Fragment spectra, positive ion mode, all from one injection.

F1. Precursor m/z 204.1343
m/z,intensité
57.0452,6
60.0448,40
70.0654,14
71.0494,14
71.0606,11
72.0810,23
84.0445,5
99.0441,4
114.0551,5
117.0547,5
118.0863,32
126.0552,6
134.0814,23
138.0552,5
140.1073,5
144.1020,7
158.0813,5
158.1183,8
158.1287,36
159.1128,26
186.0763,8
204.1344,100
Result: Likely formula C8H17N3O3 ([M+H]+, ion C8H18N3O3+). Retention 21 s.
Peak assignments: 204.1344: precursor; 159.1128: C7H15N2O2+; 158.1287: C7H16N3O+; 158.0813: C7H12NO3+; 144.1020: C7H14NO2+; 134.0814: C5H12NO3+; 126.0552: C6H8NO2+; 118.0863: C5H12NO2+; 117.0547: C5H9O3+; 114.0551: C5H8NO2+; 99.0441: C5H7O2+; 84.0445: C4H6NO+; 72.0810: C4H10N+; 71.0606: C3H7N2+; 71.0494: C4H7O+; 70.0654: C4H8N+; 60.0448: C2H6NO+; 57.0452: C2H5N2+

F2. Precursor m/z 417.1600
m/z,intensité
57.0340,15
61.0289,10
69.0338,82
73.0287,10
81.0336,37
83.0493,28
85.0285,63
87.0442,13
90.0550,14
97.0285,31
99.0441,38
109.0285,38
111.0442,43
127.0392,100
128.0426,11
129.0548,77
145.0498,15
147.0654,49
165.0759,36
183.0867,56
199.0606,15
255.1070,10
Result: Likely formula C15H28O13 ([M+H]+, ion C15H29O13+). Retention 18 s.
Peak assignments: 255.1070: C9H19O8+; 199.0606: C9H11O5+; 183.0867: C6H15O6+; 165.0759: C6H13O5+; 147.0654: C6H11O4+; 145.0498: C6H9O4+; 129.0548: C6H9O3+; 127.0392: C6H7O3+; 111.0442: C6H7O2+; 109.0285: C6H5O2+; 99.0441: C5H7O2+; 97.0285: C5H5O2+; 87.0442: C4H7O2+; 85.0285: C4H5O2+; 83.0493: C5H7O+; 81.0336: C5H5O+; 73.0287: C3H5O2+; 69.0338: C4H5O+; 61.0289: C2H5O2+; 57.0340: C3H5O+

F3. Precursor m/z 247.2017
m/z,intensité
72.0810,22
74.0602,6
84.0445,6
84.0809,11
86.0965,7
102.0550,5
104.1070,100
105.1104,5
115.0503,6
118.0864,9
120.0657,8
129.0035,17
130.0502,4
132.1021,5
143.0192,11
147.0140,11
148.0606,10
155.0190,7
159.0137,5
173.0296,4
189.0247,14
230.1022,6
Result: Ion formula C12H27N2O3+; adduct and structure open. This ion alone may not settle the call. Retention 17 s.
Peak assignments: 132.1021: C6H14NO2+; 120.0657: C4H10NO3+; 118.0864: C5H12NO2+; 115.0503: C4H7N2O2+; 104.1070: C5H14NO+; 102.0550: C4H8NO2+; 86.0965: C5H12N+; 84.0809: C5H10N+; 84.0445: C4H6NO+; 74.0602: C3H8NO+; 72.0810: C4H10N+

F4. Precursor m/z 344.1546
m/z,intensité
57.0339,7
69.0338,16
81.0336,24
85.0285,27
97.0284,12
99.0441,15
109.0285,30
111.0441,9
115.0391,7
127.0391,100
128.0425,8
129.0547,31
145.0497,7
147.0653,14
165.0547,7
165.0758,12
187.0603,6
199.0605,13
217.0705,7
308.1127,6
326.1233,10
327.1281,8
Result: Likely formula C12H22O10 ([M+NH4]+, ion C12H26NO10+). Retention 20 s.
Peak assignments: 327.1281: C12H23O10+; 217.0705: C9H13O6+; 199.0605: C9H11O5+; 187.0603: C8H11O5+; 165.0758: C6H13O5+; 165.0547: C9H9O3+; 147.0653: C6H11O4+; 145.0497: C6H9O4+; 129.0547: C6H9O3+; 127.0391: C6H7O3+; 115.0391: C5H7O3+; 111.0441: C6H7O2+; 109.0285: C6H5O2+; 99.0441: C5H7O2+; 97.0284: C5H5O2+; 85.0285: C4H5O2+; 81.0336: C5H5O+; 69.0338: C4H5O+; 57.0339: C3H5O+

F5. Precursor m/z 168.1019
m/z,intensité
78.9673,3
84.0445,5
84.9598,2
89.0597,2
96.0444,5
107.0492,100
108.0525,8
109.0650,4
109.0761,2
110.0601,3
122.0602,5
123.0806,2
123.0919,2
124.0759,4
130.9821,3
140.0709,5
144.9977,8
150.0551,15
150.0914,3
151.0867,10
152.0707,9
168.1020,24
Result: Ion formula C9H14NO2+; adduct and structure open. Retention 22 s.
Peak assignments: 168.1020: precursor; 152.0707: C8H10NO2+; 140.0709: C7H10NO2+; 122.0602: C7H8NO+; 107.0492: C7H7O+; 96.0444: C5H6NO+; 84.0445: C4H6NO+

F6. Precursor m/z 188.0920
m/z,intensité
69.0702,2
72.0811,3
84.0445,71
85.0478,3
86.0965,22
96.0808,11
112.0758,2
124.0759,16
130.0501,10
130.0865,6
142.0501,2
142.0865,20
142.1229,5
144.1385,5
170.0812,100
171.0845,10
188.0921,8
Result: Ion formula C8H14NO4+; adduct and structure open. Class: Carboxylic acids and derivatives. Retention 24 s.
Peak assignments: 188.0921: precursor; 170.0812: C8H12NO3+; 142.0865: C7H12NO2+; 130.0865: C6H12NO2+; 130.0501: C5H8NO3+; 124.0759: C7H10NO+; 96.0808: C6H10N+; 86.0965: C5H12N+; 84.0445: C4H6NO+

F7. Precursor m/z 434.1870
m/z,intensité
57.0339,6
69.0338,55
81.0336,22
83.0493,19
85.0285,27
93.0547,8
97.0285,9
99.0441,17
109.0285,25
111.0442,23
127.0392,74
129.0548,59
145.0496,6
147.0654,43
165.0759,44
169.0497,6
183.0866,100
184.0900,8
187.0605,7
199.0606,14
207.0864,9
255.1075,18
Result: Likely formula C15H28O13 ([M+NH4]+, ion C15H32NO13+). Retention 18 s.
Peak assignments: 255.1075: C9H19O8+; 207.0864: C8H15O6+; 199.0606: C9H11O5+; 187.0605: C8H11O5+; 183.0866: C6H15O6+; 169.0497: C8H9O4+; 165.0759: C6H13O5+; 147.0654: C6H11O4+; 145.0496: C6H9O4+; 129.0548: C6H9O3+; 127.0392: C6H7O3+; 111.0442: C6H7O2+; 109.0285: C6H5O2+; 99.0441: C5H7O2+; 97.0285: C5H5O2+; 93.0547: C3H9O3+; 85.0285: C4H5O2+; 83.0493: C5H7O+; 81.0336: C5H5O+; 69.0338: C4H5O+; 57.0339: C3H5O+

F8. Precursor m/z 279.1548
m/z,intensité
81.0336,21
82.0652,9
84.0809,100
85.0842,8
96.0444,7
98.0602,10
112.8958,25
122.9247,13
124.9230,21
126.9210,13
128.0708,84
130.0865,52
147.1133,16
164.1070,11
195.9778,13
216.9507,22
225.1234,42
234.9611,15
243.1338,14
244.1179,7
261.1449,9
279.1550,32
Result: Likely formula C11H22N2O6 ([M+H]+, ion C11H23N2O6+). Class: Carboxylic acids and derivatives. Retention 13 s.
Peak assignments: 279.1550: precursor; 261.1449: C11H21N2O5+; 244.1179: C11H18NO5+; 243.1338: C11H19N2O4+; 225.1234: C11H17N2O3+; 164.1070: C10H14NO+; 147.1133: C6H15N2O2+; 130.0865: C6H12NO2+; 128.0708: C6H10NO2+; 98.0602: C5H8NO+; 96.0444: C5H6NO+; 84.0809: C5H10N+; 82.0652: C5H8N+; 81.0336: C5H5O+
Structure candidates for C11H22N2O6 [M+H]+, most likely first: 40% NC(CCCCNCC(=O)C(O)C(O)CO)C(=O)O; 23% NC(CCCCNCC1(O)OCC(O)C1O)C(=O)O; 37% none of these

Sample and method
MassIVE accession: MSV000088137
